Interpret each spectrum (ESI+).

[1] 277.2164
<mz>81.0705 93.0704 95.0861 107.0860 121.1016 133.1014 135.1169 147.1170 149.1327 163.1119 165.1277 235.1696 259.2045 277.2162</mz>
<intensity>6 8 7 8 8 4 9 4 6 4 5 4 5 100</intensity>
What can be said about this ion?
Composition C18H29O2+; not identified further. It comes off at 9.1 min.
Peak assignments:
- 277.2162 C18H29O2+ precursor
- 235.1696 C15H23O2+ (C3H6 lost)
- 165.1277 C11H17O+ (C7H12O lost)
- 163.1119 C11H15O+ (C7H14O lost)
- 149.1327 C11H17+ (C7H12O2 lost)
- 147.1170 C11H15+ (C7H14O2 lost)
- 135.1169 C10H15+ (C8H14O2 lost)
- 133.1014 C10H13+ (C8H16O2 lost)
- 121.1016 C9H13+ (C9H16O2 lost)
- 107.0860 C8H11+ (C10H18O2 lost)
- 95.0861 C7H11+ (C11H18O2 lost)
- 93.0704 C7H9+ (C11H20O2 lost)
- 81.0705 C6H9+ (C12H20O2 lost)

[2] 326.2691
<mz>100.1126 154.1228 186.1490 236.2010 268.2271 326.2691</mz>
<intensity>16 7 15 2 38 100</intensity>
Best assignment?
Composition C19H36NO3+; not identified further. It comes off at 9.1 min.
Peak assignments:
- 326.2691 C19H36NO3+ precursor
- 268.2271 C16H30NO2+ (C3H6O lost)
- 236.2010 C15H26NO+ (C4H10O2 lost)
- 186.1490 C10H20NO2+ (C9H16O lost)
- 154.1228 C9H16NO+ (C10H20O2 lost)
- 100.1126 C6H14N+

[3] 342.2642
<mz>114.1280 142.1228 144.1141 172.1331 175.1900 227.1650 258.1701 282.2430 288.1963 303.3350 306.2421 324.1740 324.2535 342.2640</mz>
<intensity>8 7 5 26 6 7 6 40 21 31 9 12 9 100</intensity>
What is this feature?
Composition C19H36NO4+; not identified further. It comes off at 9.1 min.
Peak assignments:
- 342.2640 C19H36NO4+ precursor
- 324.2535 C19H34NO3+ (H2O lost)
- 282.2430 C17H32NO2+ (C2H4O2 lost)
- 258.1701 C13H24NO4+ (C6H12 lost)
- 227.1650 C13H23O3+ (C6H13NO lost)
- 172.1331 C9H18NO2+ (C10H18O2 lost)
- 142.1228 C8H16NO+
- 114.1280 C7H16N+

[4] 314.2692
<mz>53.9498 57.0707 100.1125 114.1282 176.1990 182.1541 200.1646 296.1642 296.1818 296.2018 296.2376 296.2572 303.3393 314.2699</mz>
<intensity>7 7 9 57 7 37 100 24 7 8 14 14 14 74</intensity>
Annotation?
Composition C18H36NO3+; not identified further. It comes off at 9.2 min.
Peak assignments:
- 314.2699 C18H36NO3+ precursor
- 200.1646 C11H22NO2+ (C7H14O lost)
- 182.1541 C11H20NO+ (C7H16O2 lost)
- 114.1282 C7H16N+
- 100.1125 C6H14N+
- 57.0707 C4H9+

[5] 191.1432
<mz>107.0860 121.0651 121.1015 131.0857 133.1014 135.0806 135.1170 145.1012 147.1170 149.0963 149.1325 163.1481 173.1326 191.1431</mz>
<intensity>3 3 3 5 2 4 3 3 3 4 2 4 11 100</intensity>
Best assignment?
Ion C13H19O+, likely [M+H]+ of C13H18O; structure open. It comes off at 9.2 min.
Peak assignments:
- 191.1431 C13H19O+ precursor
- 173.1326 C13H17+ (H2O lost)
- 163.1481 C12H19+ (CO lost)
- 149.1325 C11H17+ (C2H2O lost)
- 149.0963 C10H13O+ (C3H6 lost)
- 147.1170 C11H15+ (C2H4O lost)
- 145.1012 C11H13+ (C2H6O lost)
- 135.1170 C10H15+ (C3H4O lost)
- 135.0806 C9H11O+ (C4H8 lost)
- 133.1014 C10H13+ (C3H6O lost)
- 131.0857 C10H11+ (C3H8O lost)
- 121.1015 C9H13+ (C4H6O lost)
- 121.0651 C8H9O+ (C5H10 lost)
- 107.0860 C8H11+ (C5H8O lost)
Ranked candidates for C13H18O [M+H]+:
- 0.17 Damascenone, CC=CC(=O)C1=C(C)C=CCC1(C)C
- 0.14 4-[(E)-but-2-enylidene]-3,5,5-trimethylcyclohex-2-en-1-one, CC=CC=C1C(C)=CC(=O)CC1(C)C
- 0.05 4,8,8a-trimethyl-1,4a,5,6-tetrahydronaphthalen-2-one, CC1=CC(=O)CC2(C)C(C)=CCCC12
- 0.64 something else

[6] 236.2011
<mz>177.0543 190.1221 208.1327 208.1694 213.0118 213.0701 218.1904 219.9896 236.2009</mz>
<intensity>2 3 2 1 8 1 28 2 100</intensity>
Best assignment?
Composition C15H26NO+; not identified further. It comes off at 9.2 min.
Peak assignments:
- 236.2009 C15H26NO+ precursor
- 218.1904 C15H24N+ (H2O lost)
- 208.1694 C13H22NO+ (C2H4 lost)

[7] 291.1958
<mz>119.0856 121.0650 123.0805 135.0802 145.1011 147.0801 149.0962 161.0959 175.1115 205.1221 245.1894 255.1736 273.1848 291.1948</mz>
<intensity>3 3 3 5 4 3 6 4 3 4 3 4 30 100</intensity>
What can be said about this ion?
Composition C18H27O3+; not identified further. It comes off at 9.2 min.
Peak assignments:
- 291.1948 C18H27O3+ precursor
- 273.1848 C18H25O2+ (H2O lost)
- 205.1221 C13H17O2+ (C5H10O lost)
- 175.1115 C12H15O+ (C6H12O2 lost)
- 161.0959 C11H13O+ (C7H14O2 lost)
- 149.0962 C10H13O+ (C8H14O2 lost)
- 147.0801 C10H11O+ (C8H16O2 lost)
- 145.1011 C11H13+ (C7H14O3 lost)
- 135.0802 C9H11O+ (C9H16O2 lost)
- 123.0805 C8H11O+ (C10H16O2 lost)
- 121.0650 C8H9O+ (C10H18O2 lost)
- 119.0856 C9H11+ (C9H16O3 lost)

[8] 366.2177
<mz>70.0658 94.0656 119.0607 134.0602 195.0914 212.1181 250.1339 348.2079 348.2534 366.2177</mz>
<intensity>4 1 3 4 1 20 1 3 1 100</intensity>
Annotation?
Ion C22H28N3O2+, likely [M+H]+ of C22H27N3O2; structure open. Likely class: Benzene and substituted derivatives. It comes off at 9.3 min.
Peak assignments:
- 366.2177 C22H28N3O2+ precursor
- 348.2079 C22H26N3O+ (H2O lost)
- 250.1339 C16H16N3+ (C6H12O2 lost)
- 212.1181 C13H14N3+ (C9H14O2 lost)
- 195.0914 C13H11N2+ (C9H17NO2 lost)
- 134.0602 C8H8NO+
- 119.0607 C7H7N2+
- 94.0656 C6H8N+
- 70.0658 C4H8N+

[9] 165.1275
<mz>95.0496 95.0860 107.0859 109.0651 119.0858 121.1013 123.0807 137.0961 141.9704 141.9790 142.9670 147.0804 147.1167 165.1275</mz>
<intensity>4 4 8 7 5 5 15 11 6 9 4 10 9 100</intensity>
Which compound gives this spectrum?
Composition C11H17O+; not identified further. It comes off at 9.3 min.
Peak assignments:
- 165.1275 C11H17O+ precursor
- 147.1167 C11H15+ (H2O lost)
- 137.0961 C9H13O+ (C2H4 lost)
- 123.0807 C8H11O+ (C3H6 lost)
- 121.1013 C9H13+ (C2H4O lost)
- 119.0858 C9H11+ (C2H6O lost)
- 109.0651 C7H9O+ (C4H8 lost)
- 107.0859 C8H11+ (C3H6O lost)
- 95.0860 C7H11+ (C4H6O lost)
- 95.0496 C6H7O+ (C5H10 lost)

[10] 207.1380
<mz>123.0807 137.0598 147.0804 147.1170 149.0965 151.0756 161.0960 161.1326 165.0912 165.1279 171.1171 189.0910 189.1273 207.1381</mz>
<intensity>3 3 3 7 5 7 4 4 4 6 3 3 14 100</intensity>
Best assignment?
Composition C13H19O2+; not identified further. It comes off at 9.4 min.
Peak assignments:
- 207.1381 C13H19O2+ precursor
- 189.1273 C13H17O+ (H2O lost)
- 171.1171 C13H15+ (2 H2O lost)
- 165.1279 C11H17O+ (C2H2O lost)
- 165.0912 C10H13O2+ (C3H6 lost)
- 161.1326 C12H17+ (CH2O2 lost)
- 161.0960 C11H13O+ (C2H6O lost)
- 151.0756 C9H11O2+ (C4H8 lost)
- 149.0965 C10H13O+ (C3H6O lost)
- 147.1170 C11H15+ (C2H4O2 lost)
- 147.0804 C10H11O+ (C3H8O lost)
- 137.0598 C8H9O2+ (C5H10 lost)
- 123.0807 C8H11O+ (C5H8O lost)

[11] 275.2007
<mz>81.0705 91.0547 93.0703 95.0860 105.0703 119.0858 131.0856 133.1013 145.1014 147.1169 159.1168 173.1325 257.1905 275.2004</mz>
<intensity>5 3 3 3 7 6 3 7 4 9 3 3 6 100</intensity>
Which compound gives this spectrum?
Composition C18H27O2+; not identified further. Likely class: Fatty Acyls. It comes off at 9.4 min.
Peak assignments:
- 275.2004 C18H27O2+ precursor
- 257.1905 C18H25O+ (H2O lost)
- 173.1325 C13H17+ (C5H10O2 lost)
- 159.1168 C12H15+ (C6H12O2 lost)
- 147.1169 C11H15+ (C7H12O2 lost)
- 145.1014 C11H13+ (C7H14O2 lost)
- 133.1013 C10H13+ (C8H14O2 lost)
- 131.0856 C10H11+ (C8H16O2 lost)
- 119.0858 C9H11+ (C9H16O2 lost)
- 105.0703 C8H9+ (C10H18O2 lost)
- 95.0860 C7H11+ (C11H16O2 lost)
- 93.0703 C7H9+ (C11H18O2 lost)
- 91.0547 C7H7+ (C11H20O2 lost)
- 81.0705 C6H9+ (C12H18O2 lost)

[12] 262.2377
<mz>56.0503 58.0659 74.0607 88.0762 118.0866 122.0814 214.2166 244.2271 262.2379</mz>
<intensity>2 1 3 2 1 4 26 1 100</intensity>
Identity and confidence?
Composition C14H32NO3+; not identified further. It comes off at 9.4 min.
Peak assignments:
- 262.2379 C14H32NO3+ precursor
- 244.2271 C14H30NO2+ (H2O lost)
- 214.2166 C13H28NO+ (CH4O2 lost)
- 122.0814 C4H12NO3+ (C10H20 lost)
- 118.0866 C5H12NO2+ (C9H20O lost)
- 88.0762 C4H10NO+ (C10H22O2 lost)
- 74.0607 C3H8NO+ (C11H24O2 lost)
- 58.0659 C3H8N+
- 56.0503 C3H6N+

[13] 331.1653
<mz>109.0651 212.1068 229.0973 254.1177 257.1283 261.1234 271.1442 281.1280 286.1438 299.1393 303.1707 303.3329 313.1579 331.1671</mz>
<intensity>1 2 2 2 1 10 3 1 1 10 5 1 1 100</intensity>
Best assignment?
Ion C18H23N2O4+, likely [M+H]+ of C18H22N2O4; structure open. It comes off at 9.4 min.
Peak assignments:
- 331.1671 C18H23N2O4+ precursor
- 303.1707 C17H23N2O3+ (CO lost)
- 299.1393 C17H19N2O3+ (CH4O lost)
- 286.1438 C17H20NO3+ (CH3NO lost)
- 271.1442 C16H19N2O2+ (C2H4O2 lost)
- 261.1234 C14H17N2O3+ (C4H6O lost)
- 254.1177 C16H16NO2+ (C2H7NO2 lost)
- 229.0973 C13H13N2O2+ (C5H10O2 lost)
- 212.1068 C14H14NO+ (C4H9NO3 lost)
- 109.0651 C7H9O+
Ranked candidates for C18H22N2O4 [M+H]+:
- 0.06 CCC1=C(C)C(=Cc2[nH]c(C=O)c(CCC(=O)OC)c2C)NC1=O
- 0.05 CCC1=C(C)C(=O)NC1=Cc1[nH]c(C=O)c(CCC(=O)OC)c1C
- 0.89 something else

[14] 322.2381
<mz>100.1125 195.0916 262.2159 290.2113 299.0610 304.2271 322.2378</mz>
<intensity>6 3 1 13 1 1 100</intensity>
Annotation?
Ion C19H32NO3+, likely [M+H]+ of C19H31NO3; structure open. It comes off at 9.5 min.
Peak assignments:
- 322.2378 C19H32NO3+ precursor
- 304.2271 C19H30NO2+ (H2O lost)
- 290.2113 C18H28NO2+ (CH4O lost)
- 100.1125 C6H14N+

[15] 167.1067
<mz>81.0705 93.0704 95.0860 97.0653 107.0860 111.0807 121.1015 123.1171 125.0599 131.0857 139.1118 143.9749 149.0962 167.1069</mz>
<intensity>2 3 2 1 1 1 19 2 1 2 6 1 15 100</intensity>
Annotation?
Ion C10H15O2+, likely [M+H]+ of C10H14O2; structure open. It comes off at 9.6 min.
Peak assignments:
- 167.1069 C10H15O2+ precursor
- 149.0962 C10H13O+ (H2O lost)
- 139.1118 C9H15O+ (CO lost)
- 131.0857 C10H11+ (2 H2O lost)
- 125.0599 C7H9O2+ (C3H6 lost)
- 123.1171 C9H15+ (CO2 lost)
- 121.1015 C9H13+ (CH2O2 lost)
- 111.0807 C7H11O+ (C3H4O lost)
- 107.0860 C8H11+ (C2H4O2 lost)
- 97.0653 C6H9O+ (C4H6O lost)
- 95.0860 C7H11+ (C3H4O2 lost)
- 93.0704 C7H9+ (C3H6O2 lost)
- 81.0705 C6H9+ (C4H6O2 lost)

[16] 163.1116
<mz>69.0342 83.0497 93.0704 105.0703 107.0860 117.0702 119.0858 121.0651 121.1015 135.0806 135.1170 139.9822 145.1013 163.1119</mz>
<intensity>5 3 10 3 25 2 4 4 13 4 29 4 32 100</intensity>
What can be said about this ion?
Composition C11H15O+; not identified further. It comes off at 9.6 min.
Peak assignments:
- 163.1119 C11H15O+ precursor
- 145.1013 C11H13+ (H2O lost)
- 135.1170 C10H15+ (CO lost)
- 135.0806 C9H11O+ (C2H4 lost)
- 121.1015 C9H13+ (C2H2O lost)
- 121.0651 C8H9O+ (C3H6 lost)
- 119.0858 C9H11+ (C2H4O lost)
- 117.0702 C9H9+ (C2H6O lost)
- 107.0860 C8H11+ (C3H4O lost)
- 105.0703 C8H9+ (C3H6O lost)
- 93.0704 C7H9+ (C4H6O lost)
- 83.0497 C5H7O+ (C6H8 lost)
- 69.0342 C4H5O+ (C7H10 lost)

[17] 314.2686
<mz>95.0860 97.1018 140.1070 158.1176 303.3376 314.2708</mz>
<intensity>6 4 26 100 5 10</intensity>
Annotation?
Composition C18H36NO3+; not identified further. It comes off at 9.7 min.
Peak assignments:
- 314.2708 C18H36NO3+ precursor
- 158.1176 C8H16NO2+ (C10H20O lost)
- 140.1070 C8H14NO+ (C10H22O2 lost)
- 97.1018 C7H13+
- 95.0860 C7H11+

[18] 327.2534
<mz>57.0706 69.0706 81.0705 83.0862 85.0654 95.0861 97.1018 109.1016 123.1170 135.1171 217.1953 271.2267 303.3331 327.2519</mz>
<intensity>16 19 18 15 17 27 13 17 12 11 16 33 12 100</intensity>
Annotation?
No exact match. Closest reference: MG 18:1 ([M+H]+ 357.2999), shifted by -30.0470 (-C2H6). (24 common, 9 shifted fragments) Ion C19H35O4+, neutral C19H34O4. Treat the relationship as a lead only. It comes off at 9.9 min.
Peak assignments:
- 327.2519 C19H35O4+ precursor
- 217.1953 C16H25+ (C3H10O4 lost)
- 135.1171 C10H15+ (C9H20O4 lost)
- 123.1170 C9H15+
- 109.1016 C8H13+
- 97.1018 C7H13+
- 95.0861 C7H11+
- 85.0654 C5H9O+
- 83.0862 C6H11+
- 81.0705 C6H9+
- 69.0706 C5H9+
- 57.0706 C4H9+

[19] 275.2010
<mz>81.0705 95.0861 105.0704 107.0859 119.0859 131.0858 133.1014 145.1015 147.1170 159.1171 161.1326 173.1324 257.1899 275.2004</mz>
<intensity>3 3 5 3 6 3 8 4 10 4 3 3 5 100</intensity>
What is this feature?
Composition C18H27O2+; not identified further. Likely class: Fatty Acyls. It comes off at 9.9 min.
Peak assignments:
- 275.2004 C18H27O2+ precursor
- 257.1899 C18H25O+ (H2O lost)
- 173.1324 C13H17+ (C5H10O2 lost)
- 161.1326 C12H17+ (C6H10O2 lost)
- 159.1171 C12H15+ (C6H12O2 lost)
- 147.1170 C11H15+ (C7H12O2 lost)
- 145.1015 C11H13+ (C7H14O2 lost)
- 133.1014 C10H13+ (C8H14O2 lost)
- 131.0858 C10H11+ (C8H16O2 lost)
- 119.0859 C9H11+ (C9H16O2 lost)
- 107.0859 C8H11+ (C10H16O2 lost)
- 105.0704 C8H9+ (C10H18O2 lost)
- 95.0861 C7H11+ (C11H16O2 lost)
- 81.0705 C6H9+ (C12H18O2 lost)

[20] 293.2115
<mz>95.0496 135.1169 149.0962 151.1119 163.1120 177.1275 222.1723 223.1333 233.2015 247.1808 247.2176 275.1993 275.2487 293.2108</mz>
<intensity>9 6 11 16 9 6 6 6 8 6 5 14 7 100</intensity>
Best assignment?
Composition C18H29O3+; not identified further. It comes off at 9.9 min.
Peak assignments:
- 293.2108 C18H29O3+ precursor
- 223.1333 C13H19O3+ (C5H10 lost)
- 177.1275 C12H17O+ (C6H12O2 lost)
- 163.1120 C11H15O+ (C7H14O2 lost)
- 151.1119 C10H15O+ (C8H14O2 lost)
- 149.0962 C10H13O+ (C8H16O2 lost)
- 135.1169 C10H15+ (C8H14O3 lost)
- 95.0496 C6H7O+ (C12H22O2 lost)

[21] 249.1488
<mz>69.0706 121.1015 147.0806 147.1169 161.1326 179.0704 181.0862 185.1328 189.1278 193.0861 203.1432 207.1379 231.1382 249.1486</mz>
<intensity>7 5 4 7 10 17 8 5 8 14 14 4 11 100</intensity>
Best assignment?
Composition C15H21O3+; not identified further. It comes off at 10.0 min.
Peak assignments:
- 249.1486 C15H21O3+ precursor
- 231.1382 C15H19O2+ (H2O lost)
- 207.1379 C13H19O2+ (C2H2O lost)
- 203.1432 C14H19O+ (CH2O2 lost)
- 193.0861 C11H13O3+ (C4H8 lost)
- 189.1278 C13H17O+ (C2H4O2 lost)
- 185.1328 C14H17+ (CH2O2 + H2O lost)
- 181.0862 C10H13O3+ (C5H8 lost)
- 179.0704 C10H11O3+ (C5H10 lost)
- 161.1326 C12H17+ (C3H4O3 lost)
- 147.1169 C11H15+ (C4H6O3 lost)
- 147.0806 C10H11O+ (C5H10O2 lost)
- 121.1015 C9H13+ (C6H8O3 lost)
- 69.0706 C5H9+ (C10H12O3 lost)

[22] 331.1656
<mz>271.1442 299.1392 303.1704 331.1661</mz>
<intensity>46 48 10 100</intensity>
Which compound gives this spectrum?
Ion C18H23N2O4+, likely [M+H]+ of C18H22N2O4; structure open. It comes off at 10.1 min.
Peak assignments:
- 331.1661 C18H23N2O4+ precursor
- 303.1704 C17H23N2O3+ (CO lost)
- 299.1392 C17H19N2O3+ (CH4O lost)
- 271.1442 C16H19N2O2+ (C2H4O2 lost)
Ranked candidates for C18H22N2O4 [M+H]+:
- 0.06 CCC1=C(C)C(=O)NC1=Cc1[nH]c(C=O)c(CCC(=O)OC)c1C
- 0.04 CCC1=C(C)C(=Cc2[nH]c(C=O)c(CCC(=O)OC)c2C)NC1=O
- 0.90 something else

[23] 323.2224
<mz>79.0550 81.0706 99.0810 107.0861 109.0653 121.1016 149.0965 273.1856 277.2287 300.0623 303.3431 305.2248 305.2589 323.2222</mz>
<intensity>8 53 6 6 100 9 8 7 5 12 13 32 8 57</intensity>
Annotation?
Composition C19H31O4+; not identified further. It comes off at 10.1 min.
Peak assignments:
- 323.2222 C19H31O4+ precursor
- 273.1856 C18H25O2+ (CH6O2 lost)
- 149.0965 C10H13O+ (C9H18O3 lost)
- 121.1016 C9H13+
- 109.0653 C7H9O+
- 107.0861 C8H11+
- 99.0810 C6H11O+
- 81.0706 C6H9+
- 79.0550 C6H7+
Ranked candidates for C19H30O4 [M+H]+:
- 0.06 CCC1=C(C=CC(O)CCCCCCCC(=O)OC)CCC1=O
- 0.04 CCC1C=CC(=O)C1C=CC(O)CCCCCCCC(=O)OC
- 0.90 something else

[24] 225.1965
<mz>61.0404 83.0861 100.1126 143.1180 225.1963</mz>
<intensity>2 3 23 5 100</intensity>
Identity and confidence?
Dicyclohexylurea, O=C(NC1CCCCC1)NC1CCCCC1; C13H24N2O, [M+H]+. No standard was run. Likely class: Organic carbonic acids and derivatives. It comes off at 10.2 min.
Peak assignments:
- 225.1963 C13H25N2O+ precursor
- 143.1180 C7H15N2O+ (C6H10 lost)
- 100.1126 C6H14N+ (C7H11NO lost)
- 83.0861 C6H11+ (C7H14N2O lost)
Ranked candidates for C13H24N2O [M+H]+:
- 0.97 Dicyclohexylurea, O=C(NC1CCCCC1)NC1CCCCC1
- 0.03 something else

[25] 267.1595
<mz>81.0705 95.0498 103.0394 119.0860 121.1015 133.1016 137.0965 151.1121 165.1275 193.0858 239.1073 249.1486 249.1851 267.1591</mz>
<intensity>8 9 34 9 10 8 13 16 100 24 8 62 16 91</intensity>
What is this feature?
Composition C15H23O4+; not identified further. It comes off at 10.2 min.
Peak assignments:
- 267.1591 C15H23O4+ precursor
- 249.1486 C15H21O3+ (H2O lost)
- 193.0858 C11H13O3+ (C4H10O lost)
- 165.1275 C11H17O+ (C4H6O3 lost)
- 151.1121 C10H15O+ (C5H8O3 lost)
- 137.0965 C9H13O+ (C6H10O3 lost)
- 133.1016 C10H13+ (C5H10O4 lost)
- 121.1015 C9H13+ (C6H10O4 lost)
- 119.0860 C9H11+ (C6H12O4 lost)
- 103.0394 C4H7O3+ (C11H16O lost)
- 95.0498 C6H7O+ (C9H16O3 lost)
- 81.0705 C6H9+ (C9H14O4 lost)

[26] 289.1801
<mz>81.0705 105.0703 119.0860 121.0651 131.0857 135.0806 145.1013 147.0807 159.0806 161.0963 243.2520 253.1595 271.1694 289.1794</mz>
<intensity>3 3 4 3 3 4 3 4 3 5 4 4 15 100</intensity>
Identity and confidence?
Composition C18H25O3+; not identified further. It comes off at 10.3 min.
Peak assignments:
- 289.1794 C18H25O3+ precursor
- 271.1694 C18H23O2+ (H2O lost)
- 253.1595 C18H21O+ (2 H2O lost)
- 161.0963 C11H13O+ (C7H12O2 lost)
- 159.0806 C11H11O+ (C7H14O2 lost)
- 147.0807 C10H11O+ (C8H14O2 lost)
- 145.1013 C11H13+ (C7H12O3 lost)
- 135.0806 C9H11O+ (C9H14O2 lost)
- 131.0857 C10H11+ (C8H14O3 lost)
- 121.0651 C8H9O+ (C10H16O2 lost)
- 119.0860 C9H11+ (C9H14O3 lost)
- 105.0703 C8H9+ (C10H16O3 lost)
- 81.0705 C6H9+

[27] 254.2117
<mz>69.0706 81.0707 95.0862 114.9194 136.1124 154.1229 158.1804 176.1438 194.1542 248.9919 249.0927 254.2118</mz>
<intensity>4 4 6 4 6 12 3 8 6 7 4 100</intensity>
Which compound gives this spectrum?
Composition C15H28NO2+; not identified further. It comes off at 10.3 min.
Peak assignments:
- 254.2118 C15H28NO2+ precursor
- 194.1542 C12H20NO+ (C3H8O lost)
- 176.1438 C12H18N+ (C3H10O2 lost)
- 154.1229 C9H16NO+ (C6H12O lost)
- 136.1124 C9H14N+ (C6H14O2 lost)
- 95.0862 C7H11+ (C8H17NO2 lost)
- 81.0707 C6H9+ (C9H19NO2 lost)
- 69.0706 C5H9+ (C10H19NO2 lost)

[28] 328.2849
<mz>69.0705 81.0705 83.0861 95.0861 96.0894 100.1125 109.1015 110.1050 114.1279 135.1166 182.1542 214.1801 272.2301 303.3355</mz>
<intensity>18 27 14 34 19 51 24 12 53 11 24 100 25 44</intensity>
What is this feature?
Composition C19H38NO3+; not identified further. It comes off at 10.3 min.
Peak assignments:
- 214.1801 C12H24NO2+ (C7H14O lost)
- 182.1542 C11H20NO+ (C8H18O2 lost)
- 135.1166 C10H15+ (C9H23NO3 lost)
- 114.1279 C7H16N+
- 109.1015 C8H13+
- 100.1125 C6H14N+
- 95.0861 C7H11+
- 83.0861 C6H11+
- 81.0705 C6H9+
- 69.0705 C5H9+

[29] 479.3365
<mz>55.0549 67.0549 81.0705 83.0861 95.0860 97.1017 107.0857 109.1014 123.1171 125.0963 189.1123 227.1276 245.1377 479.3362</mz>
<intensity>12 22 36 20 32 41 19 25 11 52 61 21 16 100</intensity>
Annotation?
Composition C28H47O6+; not identified further. It comes off at 10.4 min.
Peak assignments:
- 479.3362 C28H47O6+ precursor
- 227.1276 C12H19O4+
- 189.1123 C9H17O4+
- 125.0963 C8H13O+
- 123.1171 C9H15+
- 109.1014 C8H13+
- 107.0857 C8H11+
- 97.1017 C7H13+
- 95.0860 C7H11+
- 83.0861 C6H11+
- 81.0705 C6H9+
- 67.0549 C5H7+
- 55.0549 C4H7+

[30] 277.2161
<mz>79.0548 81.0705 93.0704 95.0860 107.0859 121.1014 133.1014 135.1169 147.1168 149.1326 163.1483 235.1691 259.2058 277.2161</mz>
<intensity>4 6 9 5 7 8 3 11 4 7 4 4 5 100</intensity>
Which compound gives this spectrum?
Composition C18H29O2+; not identified further. It comes off at 10.4 min.
Peak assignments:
- 277.2161 C18H29O2+ precursor
- 259.2058 C18H27O+ (H2O lost)
- 235.1691 C15H23O2+ (C3H6 lost)
- 163.1483 C12H19+ (C6H10O2 lost)
- 149.1326 C11H17+ (C7H12O2 lost)
- 147.1168 C11H15+ (C7H14O2 lost)
- 135.1169 C10H15+ (C8H14O2 lost)
- 133.1014 C10H13+ (C8H16O2 lost)
- 121.1014 C9H13+ (C9H16O2 lost)
- 107.0859 C8H11+ (C10H18O2 lost)
- 95.0860 C7H11+ (C11H18O2 lost)
- 93.0704 C7H9+ (C11H20O2 lost)
- 81.0705 C6H9+ (C12H20O2 lost)
- 79.0548 C6H7+ (C12H22O2 lost)

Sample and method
Listed for the study as a whole: Synechococcus, environmental samples
MS platform: Orbitrap QExactive HF
Preparation in this study: Solid-phase extracted DOM and algal extracts, reversed-phase LC, Orbitrap Q Exactive HF, positive mode MS2.
Material: algal extract
Study: DOM Interlab-LCMS 2021 - lab15
